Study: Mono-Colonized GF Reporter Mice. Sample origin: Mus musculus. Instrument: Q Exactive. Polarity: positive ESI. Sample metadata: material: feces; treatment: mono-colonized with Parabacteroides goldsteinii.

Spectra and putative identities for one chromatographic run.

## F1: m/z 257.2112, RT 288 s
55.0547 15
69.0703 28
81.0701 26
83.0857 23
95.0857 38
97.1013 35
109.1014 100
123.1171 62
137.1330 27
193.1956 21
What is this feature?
Likely formula C15H28O3 ([M+H]+, ion C15H29O3+). Confidence 0.94.

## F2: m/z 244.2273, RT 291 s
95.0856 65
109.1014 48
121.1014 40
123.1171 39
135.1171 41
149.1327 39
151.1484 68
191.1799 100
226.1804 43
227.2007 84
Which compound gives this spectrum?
Composition C14H30NO2+; not identified further. Confidence 1.00.

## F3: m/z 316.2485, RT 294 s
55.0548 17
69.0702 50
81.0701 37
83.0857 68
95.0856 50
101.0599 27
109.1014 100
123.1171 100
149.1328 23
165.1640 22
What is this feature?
Composition C17H34NO4+; not identified further. Confidence 1.00.

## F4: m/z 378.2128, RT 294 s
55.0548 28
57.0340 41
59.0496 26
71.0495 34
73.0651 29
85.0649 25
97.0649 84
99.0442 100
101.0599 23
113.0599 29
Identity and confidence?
Composition C17H32NO8+; not identified further. Confidence 0.91.
Structure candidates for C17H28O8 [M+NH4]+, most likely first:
C(OCC(COCC1CO1)(COCC1CO1)COCC1CO1)C1CO1: 23%
not listed: 77%

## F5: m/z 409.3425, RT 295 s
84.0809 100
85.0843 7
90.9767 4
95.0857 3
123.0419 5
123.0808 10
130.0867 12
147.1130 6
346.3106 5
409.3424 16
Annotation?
Likely formula C24H44N2O3 ([M+H]+, ion C24H45N2O3+). Class: Carboxylic acids and derivatives. Confidence 0.95.

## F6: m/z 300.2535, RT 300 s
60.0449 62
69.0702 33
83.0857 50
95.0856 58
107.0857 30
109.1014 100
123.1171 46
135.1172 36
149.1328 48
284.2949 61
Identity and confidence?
Composition C17H34NO3+; not identified further. Confidence 0.99.

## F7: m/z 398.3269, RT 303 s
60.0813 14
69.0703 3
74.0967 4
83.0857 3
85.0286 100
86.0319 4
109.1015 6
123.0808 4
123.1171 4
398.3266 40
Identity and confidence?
Fragments are those of a acylcarnitine. Mass fits CAR 16:1, C23H43NO4, as [M+H]+.

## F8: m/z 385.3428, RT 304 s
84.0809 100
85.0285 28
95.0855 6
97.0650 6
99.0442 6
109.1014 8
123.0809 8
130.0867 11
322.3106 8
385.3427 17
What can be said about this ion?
Composition C22H45N2O3+; not identified further. Class: Carboxylic acids and derivatives. Confidence 0.96.
Structure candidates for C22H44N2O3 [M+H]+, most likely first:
2-amino-6-(hexadecanoylamino)hexanoic acid, CCCCCCCCCCCCCCCC(=O)NCCCCC(N)C(=O)O: 7%
Lys-C16:0, CCCCCCCCCCCCCCCC(=O)NC(CCCCN)C(=O)O: 3%
not listed: 90%

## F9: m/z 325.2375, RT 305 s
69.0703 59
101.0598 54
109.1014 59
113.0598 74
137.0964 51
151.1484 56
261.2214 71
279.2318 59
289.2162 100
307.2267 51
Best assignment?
Composition C19H33O4+; not identified further. Confidence 0.98.

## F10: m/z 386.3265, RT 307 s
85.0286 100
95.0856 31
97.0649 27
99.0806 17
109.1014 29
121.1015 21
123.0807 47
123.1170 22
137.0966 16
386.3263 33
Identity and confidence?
Best ion formula, uncertain: C22H44NO4+. Confidence 0.77.

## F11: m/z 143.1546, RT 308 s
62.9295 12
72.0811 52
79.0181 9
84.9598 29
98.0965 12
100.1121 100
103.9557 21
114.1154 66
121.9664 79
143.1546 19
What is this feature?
Composition C8H19N2+; not identified further. Confidence 0.90.

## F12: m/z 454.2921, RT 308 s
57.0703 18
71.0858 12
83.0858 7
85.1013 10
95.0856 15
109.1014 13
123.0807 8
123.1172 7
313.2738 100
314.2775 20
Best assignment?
lysophosphatidylethanolamine; LPE 16:0; C21H44NO7P; [M+H]+.

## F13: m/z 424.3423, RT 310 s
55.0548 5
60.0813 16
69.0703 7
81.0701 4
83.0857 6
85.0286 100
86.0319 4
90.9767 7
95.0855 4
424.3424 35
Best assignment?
Composition C25H46NO4+; not identified further. Class: Fatty Acyls. Confidence 0.99.

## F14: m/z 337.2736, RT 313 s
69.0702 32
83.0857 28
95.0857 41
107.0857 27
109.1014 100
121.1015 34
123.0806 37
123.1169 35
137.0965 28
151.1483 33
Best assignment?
Composition C21H37O3+; not identified further. Confidence 0.98.

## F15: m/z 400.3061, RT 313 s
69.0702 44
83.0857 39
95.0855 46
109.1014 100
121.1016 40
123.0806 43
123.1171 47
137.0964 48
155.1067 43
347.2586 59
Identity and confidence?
Composition C22H42NO5+; not identified further. Confidence 1.00.

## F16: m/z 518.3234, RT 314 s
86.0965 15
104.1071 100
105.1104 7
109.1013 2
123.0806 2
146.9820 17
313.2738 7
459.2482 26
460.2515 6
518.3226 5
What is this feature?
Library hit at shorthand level: LPC 16:0 | C24H50NO7P | [M+Na]+. Belongs to lysophosphatidylcholine.

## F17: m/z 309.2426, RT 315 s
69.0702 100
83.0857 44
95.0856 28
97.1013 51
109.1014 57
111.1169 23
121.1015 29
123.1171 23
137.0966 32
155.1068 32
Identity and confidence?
Composition C19H33O3+; not identified further. Confidence 1.00.

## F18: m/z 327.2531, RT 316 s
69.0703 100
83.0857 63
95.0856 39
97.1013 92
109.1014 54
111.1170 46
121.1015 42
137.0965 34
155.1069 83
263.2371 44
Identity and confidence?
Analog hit: FA 18:1;O methyl ester | [M+H-H2O]+ | delta +31.9898 | +O2. That gives C19H35O4+. Likely change: two more oxygens. The formula is firmer than the structure.

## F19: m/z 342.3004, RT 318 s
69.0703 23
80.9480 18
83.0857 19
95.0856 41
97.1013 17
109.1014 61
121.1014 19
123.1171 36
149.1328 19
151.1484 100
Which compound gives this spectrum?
Likely formula C20H36O3 ([M+NH4]+, ion C20H40NO3+). Confidence 0.95.

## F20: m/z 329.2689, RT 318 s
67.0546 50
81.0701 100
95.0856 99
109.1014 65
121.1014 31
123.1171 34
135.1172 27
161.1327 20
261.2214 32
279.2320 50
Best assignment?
Likely formula C19H36O4 ([M+H]+, ion C19H37O4+). Confidence 0.86.

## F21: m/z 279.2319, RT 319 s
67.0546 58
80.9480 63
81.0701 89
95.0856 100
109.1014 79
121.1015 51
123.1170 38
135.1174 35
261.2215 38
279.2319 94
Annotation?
Composition C18H31O2+; not identified further. Class: Fatty Acyls. Confidence 1.00.

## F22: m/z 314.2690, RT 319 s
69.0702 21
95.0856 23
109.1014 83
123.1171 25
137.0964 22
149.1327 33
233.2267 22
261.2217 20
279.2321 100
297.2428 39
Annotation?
Composition C18H36NO3+; not identified further. Confidence 1.00.

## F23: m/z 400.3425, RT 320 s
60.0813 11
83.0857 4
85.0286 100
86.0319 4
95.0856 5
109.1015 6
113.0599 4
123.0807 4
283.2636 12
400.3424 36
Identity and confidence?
Fragments are those of a acylcarnitine. Mass fits CAR 16:0, C23H45NO4, as [M+H]+. The spectrum gives chain length, not branching or attachment site.

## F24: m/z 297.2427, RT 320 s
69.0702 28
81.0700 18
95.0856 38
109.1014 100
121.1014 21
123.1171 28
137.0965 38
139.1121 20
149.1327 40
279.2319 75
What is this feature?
Composition C18H33O3+; not identified further. Confidence 1.00.

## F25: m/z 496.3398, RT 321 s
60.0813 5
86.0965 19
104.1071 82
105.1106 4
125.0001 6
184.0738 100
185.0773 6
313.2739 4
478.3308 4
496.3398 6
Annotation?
[M+H]+ of LPC 16:0, C24H50NO7P (rule-based lipid annotation).

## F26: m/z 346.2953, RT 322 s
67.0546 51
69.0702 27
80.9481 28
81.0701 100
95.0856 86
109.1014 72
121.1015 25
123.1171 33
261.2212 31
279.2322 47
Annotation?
Likely formula C19H36O4 ([M+NH4]+, ion C19H40NO4+). Confidence 0.93.

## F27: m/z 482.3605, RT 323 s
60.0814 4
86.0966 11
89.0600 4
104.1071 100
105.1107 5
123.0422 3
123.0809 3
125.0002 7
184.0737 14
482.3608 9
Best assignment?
Tentative: LPC O-16:0 (C24H52NO6P, [M+H]+). (ether lysophosphatidylcholine)

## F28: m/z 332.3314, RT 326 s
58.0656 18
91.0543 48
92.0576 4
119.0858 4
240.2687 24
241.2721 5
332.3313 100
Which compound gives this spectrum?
Composition C23H42N+; not identified further. Class: Benzene and substituted derivatives. Confidence 1.00.

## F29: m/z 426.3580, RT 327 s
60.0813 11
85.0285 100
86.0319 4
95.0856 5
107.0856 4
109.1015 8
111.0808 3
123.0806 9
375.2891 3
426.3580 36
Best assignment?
Composition C25H48NO4+; not identified further. Class: Fatty Acyls. Confidence 1.00.

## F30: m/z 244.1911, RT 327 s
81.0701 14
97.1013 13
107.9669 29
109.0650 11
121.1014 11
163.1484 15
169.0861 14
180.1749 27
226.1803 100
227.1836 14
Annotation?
Likely formula C13H25NO3 ([M+H]+, ion C13H26NO3+). Class: Fatty Acyls. Confidence 0.95.
Structure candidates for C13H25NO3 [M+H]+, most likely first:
13-amino-13-oxotridecanoic acid, NC(=O)CCCCCCCCCCCC(=O)O (in silico): 13%
N-Undecanoylglycine, CCCCCCCCCCC(=O)NCC(=O)O: 5%
not listed: 82%
